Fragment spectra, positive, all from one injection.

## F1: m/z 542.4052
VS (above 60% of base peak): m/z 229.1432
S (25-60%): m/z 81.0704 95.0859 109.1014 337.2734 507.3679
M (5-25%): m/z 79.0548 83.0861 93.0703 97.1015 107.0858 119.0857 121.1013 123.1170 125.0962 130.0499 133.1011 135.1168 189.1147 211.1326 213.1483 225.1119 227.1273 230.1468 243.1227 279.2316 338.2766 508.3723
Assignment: Ion C30H56NO7+, likely [M+NH4]+ of C30H52O7; structure open. Retention time: 5.7 min.
Peaks:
- m/z 79.0548 C6H7+
- m/z 81.0704 C6H9+
- m/z 83.0861 C6H11+
- m/z 93.0703 C7H9+
- m/z 95.0859 C7H11+
- m/z 97.1015 C7H13+
- m/z 107.0858 C8H11+
- m/z 109.1014 C8H13+
- m/z 119.0857 C9H11+
- m/z 123.1170 C9H15+
- m/z 189.1147 C12H15NO+•
- m/z 211.1326 C12H19O3+
- m/z 213.1483 C12H21O3+
- m/z 225.1119 C12H17O4+
- m/z 227.1273 C12H19O4+
- m/z 229.1432 C12H21O4+
- m/z 243.1227 C12H19O5+
- m/z 279.2316 C18H31O2+
- m/z 337.2734 C21H37O3+
- m/z 507.3679 C30H51O6+

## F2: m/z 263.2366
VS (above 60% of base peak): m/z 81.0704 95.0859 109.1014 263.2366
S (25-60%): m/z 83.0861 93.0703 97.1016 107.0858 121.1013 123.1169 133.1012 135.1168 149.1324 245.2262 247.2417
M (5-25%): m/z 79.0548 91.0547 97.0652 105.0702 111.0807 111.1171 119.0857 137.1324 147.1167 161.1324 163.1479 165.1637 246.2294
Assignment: Ion formula C18H31O+; adduct and structure open. Class: Fatty Acyls. Retention time: 5.7 min.
Peaks:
- m/z 79.0548 C6H7+
- m/z 81.0704 C6H9+
- m/z 83.0861 C6H11+
- m/z 91.0547 C7H7+
- m/z 93.0703 C7H9+
- m/z 95.0859 C7H11+
- m/z 97.0652 C6H9O+
- m/z 97.1016 C7H13+
- m/z 105.0702 C8H9+
- m/z 107.0858 C8H11+
- m/z 109.1014 C8H13+
- m/z 111.0807 C7H11O+
- m/z 111.1171 C8H15+
- m/z 119.0857 C9H11+
- m/z 123.1169 C9H15+
- m/z 137.1324 C10H17+
- m/z 147.1167 C11H15+
- m/z 149.1324 C11H17+
- m/z 161.1324 C12H17+
- m/z 163.1479 C12H19+
- m/z 165.1637 C12H21+
- m/z 245.2262 C18H29+
- m/z 263.2366 precursor

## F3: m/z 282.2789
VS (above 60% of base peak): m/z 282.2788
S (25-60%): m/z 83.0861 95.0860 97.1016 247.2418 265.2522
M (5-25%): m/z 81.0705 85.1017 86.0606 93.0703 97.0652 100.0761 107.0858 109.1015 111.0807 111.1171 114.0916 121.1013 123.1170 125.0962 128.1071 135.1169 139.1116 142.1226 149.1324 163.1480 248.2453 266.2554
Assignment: Ion formula C18H36NO+; adduct and structure open. Class: Fatty Acyls. May be an in-source fragment. Retention time: 5.7 min.
Peaks:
- m/z 81.0705 C6H9+
- m/z 83.0861 C6H11+
- m/z 85.1017 C6H13+
- m/z 86.0606 C4H8NO+
- m/z 93.0703 C7H9+
- m/z 95.0860 C7H11+
- m/z 97.0652 C6H9O+
- m/z 97.1016 C7H13+
- m/z 100.0761 C5H10NO+
- m/z 107.0858 C8H11+
- m/z 109.1015 C8H13+
- m/z 111.0807 C7H11O+
- m/z 111.1171 C8H15+
- m/z 114.0916 C6H12NO+
- m/z 123.1170 C9H15+
- m/z 128.1071 C7H14NO+
- m/z 139.1116 C9H15O+
- m/z 142.1226 C8H16NO+
- m/z 149.1324 C11H17+
- m/z 247.2418 C18H31+
- m/z 265.2522 C18H33O+
- m/z 282.2788 precursor

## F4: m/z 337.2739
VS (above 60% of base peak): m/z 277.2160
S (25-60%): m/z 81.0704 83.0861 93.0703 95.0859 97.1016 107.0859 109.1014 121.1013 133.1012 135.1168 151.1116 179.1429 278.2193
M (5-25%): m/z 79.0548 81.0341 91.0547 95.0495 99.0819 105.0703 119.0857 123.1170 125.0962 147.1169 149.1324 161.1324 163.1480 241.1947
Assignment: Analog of FA 18:3;O; mass difference +42.0470, +C3H6. That gives C21H36O3 ([M+H]+). The link is tentative. May be an in-source fragment of F1. Retention time: 5.7 min.
Peaks:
- m/z 79.0548 C6H7+
- m/z 81.0341 C5H5O+
- m/z 81.0704 C6H9+
- m/z 83.0861 C6H11+
- m/z 91.0547 C7H7+
- m/z 93.0703 C7H9+
- m/z 95.0495 C6H7O+
- m/z 95.0859 C7H11+
- m/z 97.1016 C7H13+
- m/z 105.0703 C8H9+
- m/z 107.0859 C8H11+
- m/z 109.1014 C8H13+
- m/z 119.0857 C9H11+
- m/z 123.1170 C9H15+
- m/z 147.1169 C11H15+
- m/z 149.1324 C11H17+
- m/z 151.1116 C10H15O+
- m/z 161.1324 C12H17+
- m/z 163.1480 C12H19+
- m/z 179.1429 C12H19O+
- m/z 277.2160 C18H29O2+

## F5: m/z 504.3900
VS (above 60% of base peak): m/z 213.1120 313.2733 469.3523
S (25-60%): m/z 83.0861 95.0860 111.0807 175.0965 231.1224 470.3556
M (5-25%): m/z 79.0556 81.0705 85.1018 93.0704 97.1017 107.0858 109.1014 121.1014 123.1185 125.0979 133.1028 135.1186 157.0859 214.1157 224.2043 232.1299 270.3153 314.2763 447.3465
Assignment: Ion C27H54NO7+, likely [M+NH4]+ of C27H50O7; structure open. Class: Glycerolipids. Retention time: 5.7 min.
Peaks:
- m/z 81.0705 C6H9+
- m/z 83.0861 C6H11+
- m/z 85.1018 C6H13+
- m/z 93.0704 C7H9+
- m/z 95.0860 C7H11+
- m/z 97.1017 C7H13+
- m/z 107.0858 C8H11+
- m/z 109.1014 C8H13+
- m/z 111.0807 C7H11O+
- m/z 157.0859 C8H13O3+
- m/z 175.0965 C8H15O4+
- m/z 213.1120 C11H17O4+
- m/z 231.1224 C11H19O5+
- m/z 270.3153 C18H40N+
- m/z 313.2733 C19H37O3+
- m/z 469.3523 C27H49O6+

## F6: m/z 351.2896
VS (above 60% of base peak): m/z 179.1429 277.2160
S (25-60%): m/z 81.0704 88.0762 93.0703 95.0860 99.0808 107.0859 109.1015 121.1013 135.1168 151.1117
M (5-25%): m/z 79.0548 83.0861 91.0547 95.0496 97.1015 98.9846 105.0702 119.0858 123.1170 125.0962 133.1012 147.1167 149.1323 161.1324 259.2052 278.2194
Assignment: Ion formula C22H39O3+; adduct and structure open. Retention time: 5.8 min.
Peaks:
- m/z 79.0548 C6H7+
- m/z 81.0704 C6H9+
- m/z 83.0861 C6H11+
- m/z 91.0547 C7H7+
- m/z 93.0703 C7H9+
- m/z 95.0496 C6H7O+
- m/z 95.0860 C7H11+
- m/z 97.1015 C7H13+
- m/z 99.0808 C6H11O+
- m/z 105.0702 C8H9+
- m/z 107.0859 C8H11+
- m/z 109.1015 C8H13+
- m/z 119.0858 C9H11+
- m/z 123.1170 C9H15+
- m/z 147.1167 C11H15+
- m/z 149.1323 C11H17+
- m/z 151.1117 C10H15O+
- m/z 161.1324 C12H17+
- m/z 179.1429 C12H19O+
- m/z 277.2160 C18H29O2+

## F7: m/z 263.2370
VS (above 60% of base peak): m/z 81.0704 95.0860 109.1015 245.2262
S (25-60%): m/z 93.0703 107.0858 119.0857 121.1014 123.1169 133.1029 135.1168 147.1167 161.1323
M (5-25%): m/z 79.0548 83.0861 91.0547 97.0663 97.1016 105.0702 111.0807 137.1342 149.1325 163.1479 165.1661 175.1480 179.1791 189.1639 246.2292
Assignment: No confident match or formula. Retention time: 5.8 min.

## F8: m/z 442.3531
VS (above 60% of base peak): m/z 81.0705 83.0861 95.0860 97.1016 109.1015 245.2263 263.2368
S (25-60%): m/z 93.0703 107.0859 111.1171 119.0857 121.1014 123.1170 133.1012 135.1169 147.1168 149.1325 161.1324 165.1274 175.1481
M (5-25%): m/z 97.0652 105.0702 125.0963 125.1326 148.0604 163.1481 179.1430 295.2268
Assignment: Formula only (level 4): ion C25H48NO5+; adduct uncertain. Retention time: 5.8 min.
Peaks:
- m/z 81.0705 C6H9+
- m/z 83.0861 C6H11+
- m/z 93.0703 C7H9+
- m/z 95.0860 C7H11+
- m/z 97.0652 C6H9O+
- m/z 97.1016 C7H13+
- m/z 105.0702 C8H9+
- m/z 107.0859 C8H11+
- m/z 109.1015 C8H13+
- m/z 111.1171 C8H15+
- m/z 119.0857 C9H11+
- m/z 123.1170 C9H15+
- m/z 125.1326 C9H17+
- m/z 147.1168 C11H15+
- m/z 148.0604 C5H10NO4+
- m/z 149.1325 C11H17+
- m/z 161.1324 C12H17+
- m/z 163.1481 C12H19+
- m/z 165.1274 C11H17O+
- m/z 175.1481 C13H19+
- m/z 179.1430 C12H19O+
- m/z 263.2368 C18H31O+
- m/z 295.2268 C18H31O3+

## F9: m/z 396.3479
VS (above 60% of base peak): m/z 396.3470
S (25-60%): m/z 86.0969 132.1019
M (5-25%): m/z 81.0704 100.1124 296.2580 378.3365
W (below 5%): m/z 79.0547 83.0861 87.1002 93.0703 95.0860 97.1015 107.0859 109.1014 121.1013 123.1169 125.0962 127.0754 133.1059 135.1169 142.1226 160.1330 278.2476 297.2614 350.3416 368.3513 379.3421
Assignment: Ion formula C24H46NO3+; adduct and structure open. Retention time: 5.8 min.
Peaks:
- m/z 81.0704 C6H9+
- m/z 83.0861 C6H11+
- m/z 86.0969 C5H12N+
- m/z 93.0703 C7H9+
- m/z 95.0860 C7H11+
- m/z 97.1015 C7H13+
- m/z 100.1124 C6H14N+
- m/z 107.0859 C8H11+
- m/z 109.1014 C8H13+
- m/z 127.0754 C7H11O2+
- m/z 132.1019 C6H14NO2+
- m/z 142.1226 C8H16NO+
- m/z 160.1330 C8H18NO2+
- m/z 278.2476 C18H32NO+
- m/z 296.2580 C18H34NO2+
- m/z 378.3365 C24H44NO2+
- m/z 396.3470 precursor

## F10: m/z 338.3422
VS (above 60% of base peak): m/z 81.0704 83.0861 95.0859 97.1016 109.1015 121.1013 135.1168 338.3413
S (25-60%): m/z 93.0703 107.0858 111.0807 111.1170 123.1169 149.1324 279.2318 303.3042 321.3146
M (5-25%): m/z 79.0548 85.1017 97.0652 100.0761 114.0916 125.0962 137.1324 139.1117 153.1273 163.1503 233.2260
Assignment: Ion formula C22H44NO+; adduct and structure open. Class: Fatty Acyls. Retention time: 5.8 min.
Peaks:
- m/z 79.0548 C6H7+
- m/z 81.0704 C6H9+
- m/z 83.0861 C6H11+
- m/z 85.1017 C6H13+
- m/z 93.0703 C7H9+
- m/z 95.0859 C7H11+
- m/z 97.0652 C6H9O+
- m/z 97.1016 C7H13+
- m/z 100.0761 C5H10NO+
- m/z 107.0858 C8H11+
- m/z 109.1015 C8H13+
- m/z 111.0807 C7H11O+
- m/z 111.1170 C8H15+
- m/z 114.0916 C6H12NO+
- m/z 123.1169 C9H15+
- m/z 137.1324 C10H17+
- m/z 139.1117 C9H15O+
- m/z 149.1324 C11H17+
- m/z 153.1273 C10H17O+
- m/z 303.3042 C22H39+
- m/z 321.3146 C22H41O+
- m/z 338.3413 precursor

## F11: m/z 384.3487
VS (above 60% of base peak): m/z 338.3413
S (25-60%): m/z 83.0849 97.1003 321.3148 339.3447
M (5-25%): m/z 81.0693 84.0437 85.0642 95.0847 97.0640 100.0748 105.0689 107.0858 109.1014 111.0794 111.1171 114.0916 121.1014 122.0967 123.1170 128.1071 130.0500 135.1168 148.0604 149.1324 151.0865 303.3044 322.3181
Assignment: Ion formula C23H46NO3+; adduct and structure open. Retention time: 5.8 min.
Peaks:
- m/z 81.0693 C6H9+
- m/z 83.0849 C6H11+
- m/z 84.0437 C4H6NO+
- m/z 85.0642 C5H9O+
- m/z 95.0847 C7H11+
- m/z 97.0640 C6H9O+
- m/z 107.0858 C8H11+
- m/z 109.1014 C8H13+
- m/z 111.1171 C8H15+
- m/z 114.0916 C6H12NO+
- m/z 122.0967 C8H12N+
- m/z 123.1170 C9H15+
- m/z 128.1071 C7H14NO+
- m/z 130.0500 C5H8NO3+
- m/z 149.1324 C11H17+
- m/z 303.3044 C22H39+
- m/z 321.3148 C22H41O+
- m/z 338.3413 C22H44NO+

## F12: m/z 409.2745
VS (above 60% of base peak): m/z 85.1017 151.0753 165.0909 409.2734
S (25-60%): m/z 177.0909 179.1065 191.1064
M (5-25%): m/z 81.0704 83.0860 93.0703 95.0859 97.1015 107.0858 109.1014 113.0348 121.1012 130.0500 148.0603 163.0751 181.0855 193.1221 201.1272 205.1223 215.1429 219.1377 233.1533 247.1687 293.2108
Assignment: Best ion formula, uncertain: C27H37O3+. Retention time: 5.8 min.
Peaks:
- m/z 81.0704 C6H9+
- m/z 83.0860 C6H11+
- m/z 85.1017 C6H13+
- m/z 93.0703 C7H9+
- m/z 95.0859 C7H11+
- m/z 97.1015 C7H13+
- m/z 107.0858 C8H11+
- m/z 109.1014 C8H13+
- m/z 151.0753 C9H11O2+
- m/z 163.0751 C10H11O2+
- m/z 165.0909 C10H13O2+
- m/z 177.0909 C11H13O2+
- m/z 179.1065 C11H15O2+
- m/z 181.0855 C10H13O3+
- m/z 191.1064 C12H15O2+
- m/z 193.1221 C12H17O2+
- m/z 201.1272 C14H17O+
- m/z 205.1223 C13H17O2+
- m/z 215.1429 C15H19O+
- m/z 219.1377 C14H19O2+
- m/z 233.1533 C15H21O2+
- m/z 247.1687 C16H23O2+
- m/z 293.2108 C18H29O3+
- m/z 409.2734 precursor

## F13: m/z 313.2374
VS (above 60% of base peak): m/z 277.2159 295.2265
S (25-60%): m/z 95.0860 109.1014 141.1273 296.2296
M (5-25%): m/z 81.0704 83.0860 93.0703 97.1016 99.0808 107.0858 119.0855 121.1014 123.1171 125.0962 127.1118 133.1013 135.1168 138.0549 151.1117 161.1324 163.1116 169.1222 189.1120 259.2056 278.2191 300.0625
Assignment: Ion formula C18H33O4+; adduct and structure open. Retention time: 5.8 min.
Peaks:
- m/z 81.0704 C6H9+
- m/z 83.0860 C6H11+
- m/z 93.0703 C7H9+
- m/z 95.0860 C7H11+
- m/z 97.1016 C7H13+
- m/z 99.0808 C6H11O+
- m/z 107.0858 C8H11+
- m/z 109.1014 C8H13+
- m/z 119.0855 C9H11+
- m/z 123.1171 C9H15+
- m/z 127.1118 C8H15O+
- m/z 141.1273 C9H17O+
- m/z 151.1117 C10H15O+
- m/z 161.1324 C12H17+
- m/z 163.1116 C11H15O+
- m/z 169.1222 C10H17O2+
- m/z 189.1120 C9H17O4+
- m/z 259.2056 C18H27O+
- m/z 277.2159 C18H29O2+
- m/z 295.2265 C18H31O3+

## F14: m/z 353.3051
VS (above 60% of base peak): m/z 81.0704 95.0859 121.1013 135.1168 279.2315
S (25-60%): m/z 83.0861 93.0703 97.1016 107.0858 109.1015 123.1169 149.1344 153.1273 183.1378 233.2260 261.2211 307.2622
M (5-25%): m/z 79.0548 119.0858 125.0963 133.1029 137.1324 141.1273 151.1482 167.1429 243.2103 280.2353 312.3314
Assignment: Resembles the [M+H-H2O]+ spectrum of 8-hydroxy-8-(3-octyloxiran-2-yl)octanoic acid (CCCCCCCCC1OC1C(O)CCCCCCC(=O)O, m/z 297.2424); the precursor differs by +C4H8. That gives C22H41O3+. The formula is firmer than the structure. Retention time: 5.9 min.
Peaks:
- m/z 79.0548 C6H7+
- m/z 81.0704 C6H9+
- m/z 83.0861 C6H11+
- m/z 93.0703 C7H9+
- m/z 95.0859 C7H11+
- m/z 97.1016 C7H13+
- m/z 107.0858 C8H11+
- m/z 109.1015 C8H13+
- m/z 119.0858 C9H11+
- m/z 123.1169 C9H15+
- m/z 137.1324 C10H17+
- m/z 141.1273 C9H17O+
- m/z 151.1482 C11H19+
- m/z 153.1273 C10H17O+
- m/z 167.1429 C11H19O+
- m/z 183.1378 C11H19O2+
- m/z 233.2260 C17H29+
- m/z 279.2315 C18H31O2+

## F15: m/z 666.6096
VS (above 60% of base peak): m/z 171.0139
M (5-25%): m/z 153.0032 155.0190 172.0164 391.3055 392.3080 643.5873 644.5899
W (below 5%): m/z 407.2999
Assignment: Not annotated. Retention time: 5.9 min.

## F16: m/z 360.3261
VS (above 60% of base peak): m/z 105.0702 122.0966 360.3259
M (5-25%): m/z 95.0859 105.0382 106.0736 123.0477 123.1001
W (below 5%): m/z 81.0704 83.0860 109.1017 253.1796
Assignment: Ion C24H42NO+, likely [M+H]+ of C24H41NO; structure open. Class: Fatty Acyls. Retention time: 5.9 min.
Peaks:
- m/z 81.0704 C6H9+
- m/z 95.0859 C7H11+
- m/z 105.0702 C8H9+
- m/z 109.1017 C8H13+
- m/z 122.0966 C8H12N+
- m/z 360.3259 precursor
Chance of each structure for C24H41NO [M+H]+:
- C16 0 N-Acyl 2-phenylethylamine, CCCCCCCCCCCCCCCC(=O)NCCc1ccccc1, p=30%
- none of these, p=70%

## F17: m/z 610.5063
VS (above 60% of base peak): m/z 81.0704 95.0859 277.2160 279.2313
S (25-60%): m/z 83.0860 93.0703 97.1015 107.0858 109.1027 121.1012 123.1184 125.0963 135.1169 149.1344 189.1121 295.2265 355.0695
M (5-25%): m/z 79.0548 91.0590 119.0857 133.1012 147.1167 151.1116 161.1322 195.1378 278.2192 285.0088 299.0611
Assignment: Ion C36H68NO6+, likely [M+NH4]+ of C36H64O6; structure open. Retention time: 5.9 min.
Peaks:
- m/z 79.0548 C6H7+
- m/z 81.0704 C6H9+
- m/z 83.0860 C6H11+
- m/z 93.0703 C7H9+
- m/z 95.0859 C7H11+
- m/z 97.1015 C7H13+
- m/z 107.0858 C8H11+
- m/z 119.0857 C9H11+
- m/z 147.1167 C11H15+
- m/z 151.1116 C10H15O+
- m/z 161.1322 C12H17+
- m/z 189.1121 C9H17O4+
- m/z 195.1378 C12H19O2+
- m/z 277.2160 C18H29O2+
- m/z 279.2313 C18H31O2+
- m/z 295.2265 C18H31O3+

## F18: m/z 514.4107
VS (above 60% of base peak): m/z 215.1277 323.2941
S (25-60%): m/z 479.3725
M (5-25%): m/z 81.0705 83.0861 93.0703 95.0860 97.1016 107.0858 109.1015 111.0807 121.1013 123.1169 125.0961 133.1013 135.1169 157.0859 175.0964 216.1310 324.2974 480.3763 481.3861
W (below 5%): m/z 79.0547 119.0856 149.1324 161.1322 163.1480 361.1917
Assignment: Ion C29H56NO6+, likely [M+NH4]+ of C29H52O6; structure open. Class: Fatty Acyls. Retention time: 6.0 min.
Peaks:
- m/z 79.0547 C6H7+
- m/z 81.0705 C6H9+
- m/z 83.0861 C6H11+
- m/z 93.0703 C7H9+
- m/z 95.0860 C7H11+
- m/z 97.1016 C7H13+
- m/z 107.0858 C8H11+
- m/z 109.1015 C8H13+
- m/z 111.0807 C7H11O+
- m/z 119.0856 C9H11+
- m/z 123.1169 C9H15+
- m/z 157.0859 C8H13O3+
- m/z 161.1322 C12H17+
- m/z 163.1480 C12H19+
- m/z 175.0964 C8H15O4+
- m/z 215.1277 C11H19O4+
- m/z 323.2941 C21H39O2+
- m/z 479.3725 C29H51O5+

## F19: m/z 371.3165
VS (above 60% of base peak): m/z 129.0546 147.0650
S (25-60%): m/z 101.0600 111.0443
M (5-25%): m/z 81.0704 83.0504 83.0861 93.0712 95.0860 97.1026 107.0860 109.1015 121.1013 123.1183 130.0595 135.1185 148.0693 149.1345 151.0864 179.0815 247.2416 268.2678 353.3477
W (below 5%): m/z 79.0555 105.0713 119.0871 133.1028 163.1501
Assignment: Ion formula C22H43O4+; adduct and structure open. Retention time: 6.0 min.
Peaks:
- m/z 81.0704 C6H9+
- m/z 83.0861 C6H11+
- m/z 95.0860 C7H11+
- m/z 101.0600 C5H9O2+
- m/z 107.0860 C8H11+
- m/z 109.1015 C8H13+
- m/z 111.0443 C6H7O2+
- m/z 129.0546 C6H9O3+
- m/z 147.0650 C6H11O4+

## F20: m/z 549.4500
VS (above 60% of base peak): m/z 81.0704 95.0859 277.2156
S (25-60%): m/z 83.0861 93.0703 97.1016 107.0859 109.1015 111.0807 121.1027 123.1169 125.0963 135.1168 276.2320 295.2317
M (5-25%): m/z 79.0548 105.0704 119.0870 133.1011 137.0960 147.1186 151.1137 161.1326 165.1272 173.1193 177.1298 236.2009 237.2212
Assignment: C34H61O5+ fits the precursor and fragments; [M+H]+ of C34H60O5. Structure not assigned. Retention time: 6.0 min.
Peaks:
- m/z 79.0548 C6H7+
- m/z 81.0704 C6H9+
- m/z 83.0861 C6H11+
- m/z 93.0703 C7H9+
- m/z 95.0859 C7H11+
- m/z 97.1016 C7H13+
- m/z 105.0704 C8H9+
- m/z 107.0859 C8H11+
- m/z 109.1015 C8H13+
- m/z 111.0807 C7H11O+
- m/z 123.1169 C9H15+
- m/z 137.0960 C9H13O+
- m/z 161.1326 C12H17+
- m/z 165.1272 C11H17O+
- m/z 237.2212 C16H29O+
- m/z 277.2156 C18H29O2+

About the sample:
Source given for the study: Homo sapiens
MS platform: Q Exactive
Preparation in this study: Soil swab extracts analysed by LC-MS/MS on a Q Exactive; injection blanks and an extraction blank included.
Run details: setting: pine forest; material: soil beneath corpse left hip; time: 18 days since placement; treatment: corpse decomposition; health: post rupture
Project: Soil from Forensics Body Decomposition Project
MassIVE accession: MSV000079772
